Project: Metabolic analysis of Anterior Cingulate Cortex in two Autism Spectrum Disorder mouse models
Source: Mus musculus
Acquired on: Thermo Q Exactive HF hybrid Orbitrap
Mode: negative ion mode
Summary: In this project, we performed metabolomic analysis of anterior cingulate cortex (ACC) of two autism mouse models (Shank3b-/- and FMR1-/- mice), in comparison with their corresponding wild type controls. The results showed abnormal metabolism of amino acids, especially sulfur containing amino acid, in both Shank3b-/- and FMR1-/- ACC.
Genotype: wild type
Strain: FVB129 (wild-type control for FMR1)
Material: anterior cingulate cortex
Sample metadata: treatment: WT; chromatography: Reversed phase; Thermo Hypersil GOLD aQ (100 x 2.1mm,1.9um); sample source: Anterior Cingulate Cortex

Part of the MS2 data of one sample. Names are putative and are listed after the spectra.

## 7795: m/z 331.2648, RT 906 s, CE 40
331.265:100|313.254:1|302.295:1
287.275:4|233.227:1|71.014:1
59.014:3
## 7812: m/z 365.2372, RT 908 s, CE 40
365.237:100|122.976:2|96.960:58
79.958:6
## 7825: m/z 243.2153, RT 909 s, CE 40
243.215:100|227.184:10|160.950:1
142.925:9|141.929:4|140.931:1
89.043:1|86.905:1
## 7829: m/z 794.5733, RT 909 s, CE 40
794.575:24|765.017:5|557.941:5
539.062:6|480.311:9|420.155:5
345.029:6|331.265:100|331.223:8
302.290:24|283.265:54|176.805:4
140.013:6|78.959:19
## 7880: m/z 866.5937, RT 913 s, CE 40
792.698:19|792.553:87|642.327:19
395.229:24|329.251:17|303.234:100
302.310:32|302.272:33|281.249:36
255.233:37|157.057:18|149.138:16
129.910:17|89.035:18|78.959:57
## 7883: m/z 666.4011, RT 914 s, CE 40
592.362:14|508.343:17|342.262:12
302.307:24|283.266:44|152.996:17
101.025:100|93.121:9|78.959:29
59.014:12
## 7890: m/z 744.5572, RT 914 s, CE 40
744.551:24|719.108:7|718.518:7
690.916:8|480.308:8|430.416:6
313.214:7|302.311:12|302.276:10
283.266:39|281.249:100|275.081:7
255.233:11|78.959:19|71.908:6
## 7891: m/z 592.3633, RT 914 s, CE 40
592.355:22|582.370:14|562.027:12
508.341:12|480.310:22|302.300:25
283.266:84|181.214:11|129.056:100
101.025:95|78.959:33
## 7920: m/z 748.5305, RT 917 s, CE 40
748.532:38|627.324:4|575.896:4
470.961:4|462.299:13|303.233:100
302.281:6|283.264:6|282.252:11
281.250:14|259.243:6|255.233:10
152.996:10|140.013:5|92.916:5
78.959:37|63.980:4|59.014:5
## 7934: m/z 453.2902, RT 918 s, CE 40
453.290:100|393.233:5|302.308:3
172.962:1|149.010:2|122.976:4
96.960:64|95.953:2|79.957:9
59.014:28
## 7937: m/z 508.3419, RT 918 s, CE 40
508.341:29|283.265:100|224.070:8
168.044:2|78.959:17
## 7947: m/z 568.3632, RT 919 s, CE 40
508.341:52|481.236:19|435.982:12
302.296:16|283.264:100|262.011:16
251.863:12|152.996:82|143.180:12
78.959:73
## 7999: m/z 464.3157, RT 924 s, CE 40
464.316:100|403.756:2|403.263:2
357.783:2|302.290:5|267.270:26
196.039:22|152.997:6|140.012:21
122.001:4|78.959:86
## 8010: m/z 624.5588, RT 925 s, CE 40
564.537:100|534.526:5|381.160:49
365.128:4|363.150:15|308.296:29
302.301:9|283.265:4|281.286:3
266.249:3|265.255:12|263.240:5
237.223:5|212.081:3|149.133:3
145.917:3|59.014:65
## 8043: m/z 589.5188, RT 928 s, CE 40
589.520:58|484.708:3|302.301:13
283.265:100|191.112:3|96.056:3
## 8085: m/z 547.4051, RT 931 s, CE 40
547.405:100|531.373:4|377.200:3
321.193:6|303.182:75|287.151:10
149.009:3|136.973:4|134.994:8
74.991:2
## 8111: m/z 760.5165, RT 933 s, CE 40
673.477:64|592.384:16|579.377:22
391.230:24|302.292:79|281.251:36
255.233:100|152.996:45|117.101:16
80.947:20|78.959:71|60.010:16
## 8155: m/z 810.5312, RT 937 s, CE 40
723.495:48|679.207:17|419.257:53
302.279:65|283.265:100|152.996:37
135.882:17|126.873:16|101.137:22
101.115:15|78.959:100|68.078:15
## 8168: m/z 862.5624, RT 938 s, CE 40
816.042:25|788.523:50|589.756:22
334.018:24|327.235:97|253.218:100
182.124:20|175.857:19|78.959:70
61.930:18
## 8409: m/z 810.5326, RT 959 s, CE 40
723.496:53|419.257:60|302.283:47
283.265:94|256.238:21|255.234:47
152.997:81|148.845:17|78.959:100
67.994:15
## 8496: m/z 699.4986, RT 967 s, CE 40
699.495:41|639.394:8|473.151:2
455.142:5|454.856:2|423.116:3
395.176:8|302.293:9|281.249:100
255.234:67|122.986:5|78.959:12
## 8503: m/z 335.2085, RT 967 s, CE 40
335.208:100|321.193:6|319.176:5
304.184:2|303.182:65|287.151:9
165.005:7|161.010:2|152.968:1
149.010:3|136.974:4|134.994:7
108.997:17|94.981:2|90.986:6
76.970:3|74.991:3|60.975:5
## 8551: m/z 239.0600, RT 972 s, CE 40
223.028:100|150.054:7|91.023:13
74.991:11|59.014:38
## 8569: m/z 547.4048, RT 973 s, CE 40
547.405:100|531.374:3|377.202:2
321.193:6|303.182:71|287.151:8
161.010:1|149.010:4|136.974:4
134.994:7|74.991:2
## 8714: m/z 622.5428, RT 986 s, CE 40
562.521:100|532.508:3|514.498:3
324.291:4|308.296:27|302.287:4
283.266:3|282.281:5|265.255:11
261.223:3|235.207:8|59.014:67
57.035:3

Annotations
7795 (331.2648): Ion formula C22H35O2-; adduct and structure open. Likely class: Fatty Acyls. May be an in-source fragment.
Fragment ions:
59.014 C2H3O2-
71.014 C3H3O2-
233.227 C17H29-
287.275 C21H35-
313.254 C22H33O-
331.265 precursor
7812 (365.2372): C18H37O5S-; most likely C18H38O5S as [M-H]-. No structure assigned.
Fragment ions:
96.960 HO4S-
365.237 precursor
Structure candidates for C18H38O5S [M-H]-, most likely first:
2-hexadecoxyethyl hydrogen sulfate, CCCCCCCCCCCCCCCCOCCOS(=O)(=O)O: 0.48
something else: 0.52
7825 (243.2153): No annotation.
7829 (794.5733): Lipid: PE 18:0_22:4 (C45H82NO8P, [M-H]-).
Fragment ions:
78.959 O3P-
140.013 C2H7NO4P-
283.265 C18H35O2-
331.265 C22H35O2-
480.311 C23H47NO7P-
794.575 precursor
7880 (866.5937): [M+CH3COO]- of PC 38:5, C46H82NO8P (rule-based lipid annotation).
Fragment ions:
78.959 O3P-
255.233 C16H31O2-
281.249 C18H33O2-
303.234 C20H31O2-
329.251 C22H33O2-
7883 (666.4011): Ion formula C32H61NO11P-; adduct and structure open. Another ion of the same compound would help confirm this.
Fragment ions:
59.014 C2H3O2-
78.959 O3P-
101.025 C4H5O3-
152.996 C3H6O5P-
283.266 C18H35O2-
302.307 C18H40NO2-
508.343 C25H51NO7P-
592.362 C29H55NO9P-
7890 (744.5572): C41H79NO8P-; most likely C41H80NO8P as [M-H]-. No structure assigned. Likely class: Glycerophospholipids.
Fragment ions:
78.959 O3P-
255.233 C16H31O2-
281.249 C18H33O2-
283.266 C18H35O2-
744.551 precursor
7891 (592.3633): Ion formula C29H55NO9P-; adduct and structure open.
Fragment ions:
78.959 O3P-
101.025 C4H5O3-
129.056 C6H9O3-
283.266 C18H35O2-
480.310 C23H47NO7P-
508.341 C25H51NO7P-
7920 (748.5305): C43H75NO7P-; most likely C43H76NO7P as [M-H]-. No structure assigned. Likely class: Glycerophospholipids.
Fragment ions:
59.014 C2H3O2-
78.959 O3P-
140.013 C2H7NO4P-
152.996 C3H6O5P-
255.233 C16H31O2-
281.250 C18H33O2-
303.233 C20H31O2-
462.299 C23H45NO6P-
748.532 precursor
7934 (453.2902): C22H45O7S-; most likely C22H46O7S as [M-H]-. No structure assigned. Likely class: Organic sulfuric acids and derivatives.
Fragment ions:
59.014 C2H3O2-
96.960 HO4S-
122.976 C2H3O4S-
393.233 C19H37O6S-
453.290 precursor
Structure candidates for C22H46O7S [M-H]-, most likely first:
2-[2-(2-hexadecoxyethoxy)ethoxy]ethyl hydrogen sulfate, CCCCCCCCCCCCCCCCOCCOCCOCCOS(=O)(=O)O: 0.43
something else: 0.57
7937 (508.3419): Ion formula C25H51NO7P-; adduct and structure open.
Fragment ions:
78.959 O3P-
224.070 C7H15NO5P-
283.265 C18H35O2-
508.341 precursor
7947 (568.3632): lysophosphatidylcholine; LPC 18:0; C26H54NO7P; [M+HCOO]-.
Fragment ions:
78.959 O3P-
152.996 C3H6O5P-
508.341 C25H51NO7P-
7999 (464.3157): Ion formula C23H47NO6P-; adduct and structure open.
Fragment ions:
78.959 O3P-
122.001 C2H5NO3P-
140.012 C2H7NO4P-
152.997 C3H6O5P-
196.039 C5H11NO5P-
267.270 C18H35O-
464.316 precursor
8010 (624.5588): Ion formula C38H74NO5-; adduct and structure open.
Fragment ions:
59.014 C2H3O2-
237.223 C16H29O-
265.255 C18H33O-
283.265 C18H35O2-
308.296 C20H38NO-
534.526 C35H68NO2-
564.537 C36H70NO3-
8043 (589.5188): Ion formula C36H70NaO4-; adduct and structure open. Another ion of the same compound would help confirm this.
Fragment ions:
283.265 C18H35O2-
589.520 precursor
8085 (547.4051): Formula only (level 4): ion C30H59O6S-; adduct uncertain.
Fragment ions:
134.994 C3H3O6-
149.009 C4H5O6-
287.151 C14H23O6-
303.182 C15H27O6-
531.373 C29H55O6S-
547.405 precursor
8111 (760.5165): C40H75NO10P-; most likely C40H76NO10P as [M-H]-. No structure assigned.
Fragment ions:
60.010 CH2NO2-
78.959 O3P-
152.996 C3H6O5P-
255.233 C16H31O2-
8155 (810.5312): C44H77NO10P-; most likely C44H78NO10P as [M-H]-. No structure assigned.
Fragment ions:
78.959 O3P-
152.996 C3H6O5P-
283.265 C18H35O2-
419.257 C21H40O6P-
8168 (862.5624): [M+CH3COO]- of PC 16:1_22:6, C46H78NO8P (rule-based lipid annotation).
Fragment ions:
78.959 O3P-
253.218 C16H29O2-
327.235 C22H31O2-
788.523 C45H75NO8P-
8409 (810.5326): C44H77NO10P-; most likely C44H78NO10P as [M-H]-. No structure assigned.
Fragment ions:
78.959 O3P-
152.997 C3H6O5P-
255.234 C16H31O2-
283.265 C18H35O2-
419.257 C21H40O6P-
8496 (699.4986): C39H72O8P-; most likely C39H73O8P as [M-H]-. No structure assigned.
Fragment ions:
78.959 O3P-
122.986 C2H4O4P-
255.234 C16H31O2-
281.249 C18H33O2-
699.495 precursor
8503 (335.2085): Formula only (level 4): C16H32O7, [M-H]-.
Fragment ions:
134.994 C3H3O6-
136.974 C2HO7-
149.010 C4H5O6-
165.005 C4H5O7-
287.151 C14H23O6-
303.182 C15H27O6-
319.176 C15H27O7-
321.193 C15H29O7-
335.208 precursor
8551 (239.0600): Best ion formula, uncertain: C8H15O6S-.
Fragment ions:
59.014 C2H3O2-
74.991 C2H3OS-
91.023 C3H7OS-
223.028 C7H11O6S-
8569 (547.4048): Precursor ion composition C30H59O6S-; no structure assigned.
Fragment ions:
134.994 C3H3O6-
149.010 C4H5O6-
287.151 C14H23O6-
303.182 C15H27O6-
531.374 C29H55O6S-
547.405 precursor
8714 (622.5428): Ion formula C38H72NO5-; adduct and structure open.
Fragment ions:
59.014 C2H3O2-
235.207 C16H27O-
265.255 C18H33O-
282.281 C18H36NO-
302.287 C21H36N-
308.296 C20H38NO-
562.521 C36H68NO3-
